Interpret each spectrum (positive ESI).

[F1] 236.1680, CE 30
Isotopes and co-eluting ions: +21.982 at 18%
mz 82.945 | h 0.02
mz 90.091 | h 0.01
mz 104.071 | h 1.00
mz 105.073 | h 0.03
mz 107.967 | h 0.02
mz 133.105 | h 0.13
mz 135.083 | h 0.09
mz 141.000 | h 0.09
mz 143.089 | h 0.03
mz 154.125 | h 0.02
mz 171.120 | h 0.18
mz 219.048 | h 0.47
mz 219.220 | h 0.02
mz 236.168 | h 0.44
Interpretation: No confident match or formula. Elutes at 574 s.

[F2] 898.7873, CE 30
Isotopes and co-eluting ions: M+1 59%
mz 79.054 | h 0.14 | id C6H7+
mz 81.070 | h 0.46 | id C6H9+
mz 83.086 | h 0.22 | id C6H11+
mz 91.054 | h 0.07 | id C7H7+
mz 93.070 | h 0.20 | id C7H9+
mz 95.086 | h 0.48 | id C7H11+
mz 97.102 | h 0.17 | id C7H13+
mz 105.070 | h 0.05 | id C8H9+
mz 107.086 | h 0.12 | id C8H11+
mz 109.101 | h 0.23 | id C8H13+
mz 111.117 | h 0.06 | id C8H15+
mz 119.086 | h 0.06 | id C9H11+
mz 121.101 | h 0.27 | id C9H13+
mz 123.117 | h 0.13 | id C9H15+
mz 133.101 | h 0.09 | id C10H13+
mz 135.117 | h 0.18 | id C10H15+
mz 137.133 | h 0.07 | id C10H17+
mz 147.117 | h 0.05 | id C11H15+
mz 149.133 | h 0.10 | id C11H17+
mz 261.221 | h 0.12 | id C18H29O+
mz 263.237 | h 0.11 | id C18H31O+
mz 265.254 | h 0.08 | id C18H33O+
mz 339.291 | h 0.06 | id C21H39O3+
mz 597.488 | h 0.20 | id C39H65O4+
mz 599.504 | h 0.88 | id C39H67O4+
mz 601.520 | h 1.00 | id C39H69O4+
mz 603.534 | h 0.50 | id C39H71O4+
mz 881.758 | h 0.07 | id C57H101O6+ (loss of NH3)
Interpretation: [M+NH4]+ of TG 54:5, C57H100O6 (rule-based lipid annotation). Only the total of carbons and double bonds is known. Elutes at 606 s.

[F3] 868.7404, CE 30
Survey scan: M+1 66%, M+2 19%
mz 71.086 | h 0.07 | id C5H11+
mz 79.054 | h 0.15 | id C6H7+
mz 81.070 | h 0.24 | id C6H9+
mz 83.086 | h 0.08 | id C6H11+
mz 85.101 | h 0.06 | id C6H13+
mz 91.054 | h 0.07 | id C7H7+
mz 93.070 | h 0.20 | id C7H9+
mz 95.086 | h 0.26 | id C7H11+
mz 105.070 | h 0.06 | id C8H9+
mz 107.086 | h 0.13 | id C8H11+
mz 109.101 | h 0.14 | id C8H13+
mz 119.086 | h 0.08 | id C9H11+
mz 121.101 | h 0.16 | id C9H13+
mz 123.117 | h 0.06 | id C9H15+
mz 131.086 | h 0.05 | id C10H11+
mz 133.101 | h 0.07 | id C10H13+
mz 135.117 | h 0.12 | id C10H15+
mz 145.101 | h 0.05 | id C11H13+
mz 147.117 | h 0.06 | id C11H15+
mz 149.133 | h 0.07 | id C11H17+
mz 159.117 | h 0.05 | id C12H15+
mz 161.133 | h 0.05 | id C12H17+
mz 261.222 | h 0.19 | id C18H29O+
mz 317.247 | h 0.05 | id C21H33O2+
mz 571.473 | h 0.06 | id C37H63O4+
mz 573.488 | h 1.00 | id C37H65O4+
mz 595.473 | h 0.48 | id C39H63O4+
mz 597.488 | h 0.05 | id C39H65O4+
Interpretation: Lipid: TG 52:6 (C55H94O6, [M+NH4]+). Elutes at 559 s.

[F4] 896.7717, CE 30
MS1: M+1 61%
mz 79.054 | h 0.13 | id C6H7+
mz 81.070 | h 0.45 | id C6H9+
mz 83.086 | h 0.11 | id C6H11+
mz 91.054 | h 0.07 | id C7H7+
mz 93.070 | h 0.17 | id C7H9+
mz 95.086 | h 0.40 | id C7H11+
mz 97.101 | h 0.07 | id C7H13+
mz 105.070 | h 0.06 | id C8H9+
mz 107.086 | h 0.12 | id C8H11+
mz 109.101 | h 0.20 | id C8H13+
mz 119.086 | h 0.06 | id C9H11+
mz 121.101 | h 0.14 | id C9H13+
mz 123.117 | h 0.10 | id C9H15+
mz 133.101 | h 0.08 | id C10H13+
mz 135.117 | h 0.11 | id C10H15+
mz 137.133 | h 0.05 | id C10H17+
mz 147.117 | h 0.05 | id C11H15+
mz 149.133 | h 0.07 | id C11H17+
mz 161.133 | h 0.05 | id C12H17+
mz 163.148 | h 0.04
mz 175.148 | h 0.05 | id C13H19+
mz 261.222 | h 0.05 | id C18H29O+
mz 263.237 | h 0.10 | id C18H31O+
mz 337.274 | h 0.05 | id C21H37O3+
mz 597.488 | h 0.21 | id C39H65O4+
mz 599.504 | h 1.00 | id C39H67O4+
mz 601.520 | h 0.23 | id C39H69O4+
mz 879.747 | h 0.06 | id C57H99O6+ (loss of NH3)
Interpretation: Lipid: TG 54:6 (C57H98O6, [M+NH4]+). Sum composition; the individual chains are not resolved. Elutes at 582 s.

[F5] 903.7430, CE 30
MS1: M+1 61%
mz 79.054 | h 0.01 | id C6H7+
mz 81.070 | h 0.03 | id C6H9+
mz 83.085 | h 0.01 | id C6H11+
mz 93.070 | h 0.01 | id C7H9+
mz 95.086 | h 0.03 | id C7H11+
mz 107.086 | h 0.01 | id C8H11+
mz 109.101 | h 0.01 | id C8H13+
mz 121.101 | h 0.01 | id C9H13+
mz 123.117 | h 0.01 | id C9H15+
mz 225.924 | h 0.01
mz 599.507 | h 0.01
mz 601.518 | h 0.03
mz 619.470 | h 0.01 | id C39H64NaO4+
mz 621.485 | h 0.03 | id C39H66NaO4+
mz 623.501 | h 0.05 | id C39H68NaO4+
mz 625.516 | h 0.01 | id C39H70NaO4+
mz 903.742 | h 1.00 | id C57H100NaO6+ precursor
Interpretation: C57H100NaO6+; most likely C57H100O6 as [M+Na]+. No structure assigned. Estimated probability 0.97. Elutes at 605 s.

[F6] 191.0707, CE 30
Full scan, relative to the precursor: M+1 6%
mz 121.029 | h 0.02
mz 149.024 | h 1.00 | id C8H5O3+ (loss of C3H6)
Interpretation: The ion is C11H11O3+. Estimated probability 0.99. Elutes at 591 s.
Possible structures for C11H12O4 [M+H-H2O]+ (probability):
- 2-propoxycarbonylbenzoic acid, CCCOC(=O)c1ccccc1C(=O)O 0.40
- something else 0.60

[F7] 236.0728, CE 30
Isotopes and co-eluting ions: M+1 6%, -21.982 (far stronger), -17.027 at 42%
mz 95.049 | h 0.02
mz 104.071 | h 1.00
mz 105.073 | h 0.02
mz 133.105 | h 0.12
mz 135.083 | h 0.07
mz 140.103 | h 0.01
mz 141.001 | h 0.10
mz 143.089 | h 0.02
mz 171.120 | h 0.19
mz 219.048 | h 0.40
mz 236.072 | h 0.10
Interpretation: No confident match or formula. Elutes at 607 s.

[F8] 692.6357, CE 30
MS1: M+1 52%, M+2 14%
mz 71.086 | h 0.05 | id C5H11+
mz 81.070 | h 0.09 | id C6H9+
mz 83.086 | h 0.06 | id C6H11+
mz 85.101 | h 0.06 | id C6H13+
mz 93.070 | h 0.04 | id C7H9+
mz 95.086 | h 0.13 | id C7H11+
mz 97.101 | h 0.06 | id C7H13+
mz 107.086 | h 0.04
mz 109.101 | h 0.12 | id C8H13+
mz 119.086 | h 0.04
mz 121.101 | h 0.07 | id C9H13+
mz 123.117 | h 0.06 | id C9H15+
mz 133.102 | h 0.04 | id C10H13+
mz 135.117 | h 0.13 | id C10H15+
mz 147.117 | h 0.21 | id C11H15+
mz 149.133 | h 0.09 | id C11H17+
mz 159.117 | h 0.03
mz 161.133 | h 0.19 | id C12H17+
mz 163.148 | h 0.05 | id C12H19+
mz 175.149 | h 0.11 | id C13H19+
mz 189.164 | h 0.06 | id C14H21+
mz 203.180 | h 0.07 | id C15H23+
mz 215.179 | h 0.05 | id C16H23+
mz 229.195 | h 0.03
mz 243.211 | h 0.07 | id C18H27+
mz 257.227 | h 0.06 | id C19H29+
mz 395.368 | h 0.07 | id C29H47+
mz 397.383 | h 1.00 | id C29H49+
Interpretation: C47H82NO2+; most likely C47H78O2 as [M+NH4]+. No structure assigned. Estimated probability 0.99. Elutes at 620 s.
Possible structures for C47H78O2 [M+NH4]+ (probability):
- CCCCCC=CCC=CCC=CCCCCC(=O)OC1CCC2(C)C(=CCC3C2CCC2(C)C(C(C)CCC(CC)C(C)C)CCC32)C1 0.48
- something else 0.52

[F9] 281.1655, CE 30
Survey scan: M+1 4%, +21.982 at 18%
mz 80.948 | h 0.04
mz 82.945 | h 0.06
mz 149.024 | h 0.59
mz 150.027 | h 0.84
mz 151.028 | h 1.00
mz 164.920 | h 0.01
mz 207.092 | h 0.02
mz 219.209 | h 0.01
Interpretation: Unknown. Elutes at 667 s.

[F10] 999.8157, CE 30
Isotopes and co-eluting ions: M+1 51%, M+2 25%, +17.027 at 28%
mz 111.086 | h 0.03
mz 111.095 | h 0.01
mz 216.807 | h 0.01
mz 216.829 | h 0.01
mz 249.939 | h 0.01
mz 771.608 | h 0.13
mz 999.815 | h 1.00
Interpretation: Unknown. Elutes at 615 s.

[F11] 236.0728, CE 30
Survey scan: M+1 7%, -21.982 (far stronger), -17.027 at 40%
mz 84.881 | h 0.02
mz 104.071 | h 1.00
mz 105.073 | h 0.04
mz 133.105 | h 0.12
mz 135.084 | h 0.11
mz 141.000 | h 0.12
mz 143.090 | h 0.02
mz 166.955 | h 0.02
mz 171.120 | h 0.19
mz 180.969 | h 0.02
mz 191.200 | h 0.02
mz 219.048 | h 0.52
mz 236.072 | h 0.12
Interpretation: Not annotated. Elutes at 573 s.

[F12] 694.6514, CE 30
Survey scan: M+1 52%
mz 71.086 | h 0.04 | id C5H11+
mz 81.070 | h 0.08 | id C6H9+
mz 83.086 | h 0.04 | id C6H11+
mz 85.101 | h 0.06 | id C6H13+
mz 93.070 | h 0.03
mz 95.086 | h 0.11 | id C7H11+
mz 97.101 | h 0.06 | id C7H13+
mz 105.070 | h 0.03
mz 107.086 | h 0.05 | id C8H11+
mz 109.101 | h 0.11 | id C8H13+
mz 111.117 | h 0.03
mz 121.101 | h 0.06 | id C9H13+
mz 123.117 | h 0.06 | id C9H15+
mz 133.102 | h 0.04 | id C10H13+
mz 135.117 | h 0.14 | id C10H15+
mz 147.117 | h 0.22 | id C11H15+
mz 149.133 | h 0.08 | id C11H17+
mz 161.133 | h 0.19 | id C12H17+
mz 163.149 | h 0.04
mz 175.149 | h 0.11 | id C13H19+
mz 189.164 | h 0.05 | id C14H21+
mz 203.180 | h 0.06 | id C15H23+
mz 215.180 | h 0.07 | id C16H23+
mz 229.196 | h 0.03
mz 243.211 | h 0.07 | id C18H27+
mz 257.227 | h 0.04 | id C19H29+
mz 287.274 | h 0.03
mz 397.383 | h 1.00 | id C29H49+
Interpretation: C47H84NO2+; most likely C47H80O2 as [M+NH4]+. No structure assigned. Estimated probability 0.98. Elutes at 644 s.
Possible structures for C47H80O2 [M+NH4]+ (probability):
- CCCCCCCCC=CCC=CCCCCC(=O)OC1CCC2(C)C(=CCC3C2CCC2(C)C(C(C)CCC(CC)C(C)C)CCC32)C1 (in silico) 0.09
- CCCCCCCCCC=CC=CCCCCCC(=O)OC1CCC2(C)C(=CCC3C2CCC2(C)C(C(C)CCC(C)C(C)C)CCC32)C1 0.04
- something else 0.87

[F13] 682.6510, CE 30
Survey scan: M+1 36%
mz 79.054 | h 0.06 | id C6H7+
mz 81.070 | h 1.00 | id C6H9+
mz 83.085 | h 0.07 | id C6H11+
mz 93.070 | h 0.31 | id C7H9+
mz 95.086 | h 0.82 | id C7H11+
mz 97.101 | h 0.05 | id C7H13+
mz 105.070 | h 0.13 | id C8H9+
mz 107.086 | h 0.46 | id C8H11+
mz 109.101 | h 0.51 | id C8H13+
mz 119.085 | h 0.18 | id C9H11+
mz 121.101 | h 0.38 | id C9H13+
mz 123.117 | h 0.35 | id C9H15+
mz 133.101 | h 0.14 | id C10H13+
mz 135.117 | h 0.33 | id C10H15+
mz 137.132 | h 0.13 | id C10H17+
mz 147.117 | h 0.26 | id C11H15+
mz 149.133 | h 0.33 | id C11H17+
mz 161.132 | h 0.16 | id C12H17+
mz 163.148 | h 0.24 | id C12H19+
mz 173.133 | h 0.05 | id C13H17+
mz 175.148 | h 0.12 | id C13H19+
mz 177.164 | h 0.20 | id C13H21+
mz 189.164 | h 0.15 | id C14H21+
mz 201.165 | h 0.05 | id C15H21+
mz 203.180 | h 0.06 | id C15H23+
mz 217.195 | h 0.07 | id C16H25+
mz 219.228 | h 0.05
mz 409.383 | h 0.05 | id C30H49+
Interpretation: C46H84NO2+; most likely C46H80O2 as [M+NH4]+. No structure assigned. Estimated probability 0.81. Elutes at 590 s.

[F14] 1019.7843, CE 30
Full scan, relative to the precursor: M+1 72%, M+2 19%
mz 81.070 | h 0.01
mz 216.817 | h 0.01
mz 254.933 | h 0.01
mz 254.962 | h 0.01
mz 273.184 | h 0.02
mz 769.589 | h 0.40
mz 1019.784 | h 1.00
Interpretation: Unassigned. Elutes at 607 s.

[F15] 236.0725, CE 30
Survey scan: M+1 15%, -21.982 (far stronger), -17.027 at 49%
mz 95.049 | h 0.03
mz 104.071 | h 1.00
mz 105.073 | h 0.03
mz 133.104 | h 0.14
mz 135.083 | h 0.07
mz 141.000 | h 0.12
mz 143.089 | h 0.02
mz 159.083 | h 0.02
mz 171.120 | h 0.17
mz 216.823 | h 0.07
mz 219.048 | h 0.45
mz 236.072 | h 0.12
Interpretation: Not annotated. Elutes at 592 s.

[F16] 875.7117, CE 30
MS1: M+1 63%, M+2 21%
mz 71.086 | h 0.01 | id C5H11+
mz 79.054 | h 0.01 | id C6H7+
mz 81.070 | h 0.03 | id C6H9+
mz 83.086 | h 0.01 | id C6H11+
mz 85.101 | h 0.01 | id C6H13+
mz 91.055 | h 0.01 | id C7H7+
mz 93.070 | h 0.02 | id C7H9+
mz 95.086 | h 0.03 | id C7H11+
mz 105.070 | h 0.01 | id C8H9+
mz 107.086 | h 0.01 | id C8H11+
mz 109.101 | h 0.02 | id C8H13+
mz 119.086 | h 0.01 | id C9H11+
mz 121.101 | h 0.01 | id C9H13+
mz 123.117 | h 0.01 | id C9H15+
mz 133.101 | h 0.01 | id C10H13+
mz 135.117 | h 0.01 | id C10H15+
mz 213.196 | h 0.01
mz 218.915 | h 0.01
mz 218.942 | h 0.01
mz 301.215 | h 0.01
mz 573.488 | h 0.02 | id C37H65O4+
mz 575.503 | h 0.03
mz 595.471 | h 0.04 | id C37H64NaO4+
mz 597.487 | h 0.06
mz 619.471 | h 0.05 | id C39H64NaO4+
mz 875.711 | h 1.00 | id C55H96NaO6+ precursor
Interpretation: C55H96NaO6+; most likely C55H96O6 as [M+Na]+. No structure assigned. Class: Glycerolipids. Estimated probability 0.98. Elutes at 581 s.

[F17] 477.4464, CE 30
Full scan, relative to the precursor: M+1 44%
mz 81.070 | h 0.36 | id C6H9+
mz 95.086 | h 0.28 | id C7H11+
mz 107.085 | h 0.09 | id C8H11+
mz 109.101 | h 0.29 | id C8H13+
mz 121.101 | h 0.12 | id C9H13+
mz 123.117 | h 0.19 | id C9H15+
mz 133.101 | h 0.04 | id C10H13+
mz 135.117 | h 0.13 | id C10H15+
mz 137.132 | h 0.16 | id C10H17+
mz 147.117 | h 0.04 | id C11H15+
mz 149.133 | h 0.16 | id C11H17+
mz 161.133 | h 0.08 | id C12H17+
mz 163.148 | h 0.10 | id C12H19+
mz 175.148 | h 0.12 | id C13H19+
mz 177.164 | h 0.09 | id C13H21+
mz 189.164 | h 0.08 | id C14H21+
mz 191.181 | h 0.04 | id C14H23+
mz 201.164 | h 0.07 | id C15H21+
mz 203.180 | h 0.08 | id C15H23+
mz 205.196 | h 0.04 | id C15H25+
mz 215.180 | h 0.07 | id C16H23+
mz 217.079 | h 0.04
mz 217.196 | h 0.08 | id C16H25+
mz 257.226 | h 0.10 | id C19H29+
mz 259.242 | h 0.04 | id C19H31+
mz 271.243 | h 0.04 | id C20H31+
mz 285.256 | h 0.07
mz 477.446 | h 1.00 | id C35H57+ precursor
Interpretation: Formula only (level 4): ion C35H57+; adduct uncertain. Elutes at 625 s.

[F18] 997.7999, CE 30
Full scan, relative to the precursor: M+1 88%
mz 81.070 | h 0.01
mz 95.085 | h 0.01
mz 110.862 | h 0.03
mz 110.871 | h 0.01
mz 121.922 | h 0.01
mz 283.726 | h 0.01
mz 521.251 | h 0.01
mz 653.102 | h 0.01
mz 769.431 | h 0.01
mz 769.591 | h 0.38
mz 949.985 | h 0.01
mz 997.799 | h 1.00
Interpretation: No confident match or formula. Elutes at 646 s.

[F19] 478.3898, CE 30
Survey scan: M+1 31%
mz 80.948 | h 0.02
mz 88.112 | h 1.00 | id C5H14N+
mz 213.930 | h 0.05
mz 304.210 | h 0.01
Interpretation: The ion is C29H52NO4+. Class: Steroids and steroid derivatives. Estimated probability 0.91. Elutes at 641 s.

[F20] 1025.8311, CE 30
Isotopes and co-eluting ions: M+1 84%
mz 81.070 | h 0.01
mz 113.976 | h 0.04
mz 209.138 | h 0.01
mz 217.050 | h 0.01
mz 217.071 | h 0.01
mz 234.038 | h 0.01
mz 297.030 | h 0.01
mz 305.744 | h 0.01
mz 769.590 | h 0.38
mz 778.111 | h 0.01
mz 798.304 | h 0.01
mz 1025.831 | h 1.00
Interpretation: Not annotated. Elutes at 671 s.

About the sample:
Organism: Arabidopsis thaliana
Instrument: Thermo Q Exactive HF hybrid Orbitrap
Material: plant tissue
Method: lipidomics, CSH C18, positive mode
Study: Arabidopsis Nit1 knockout metabolomics
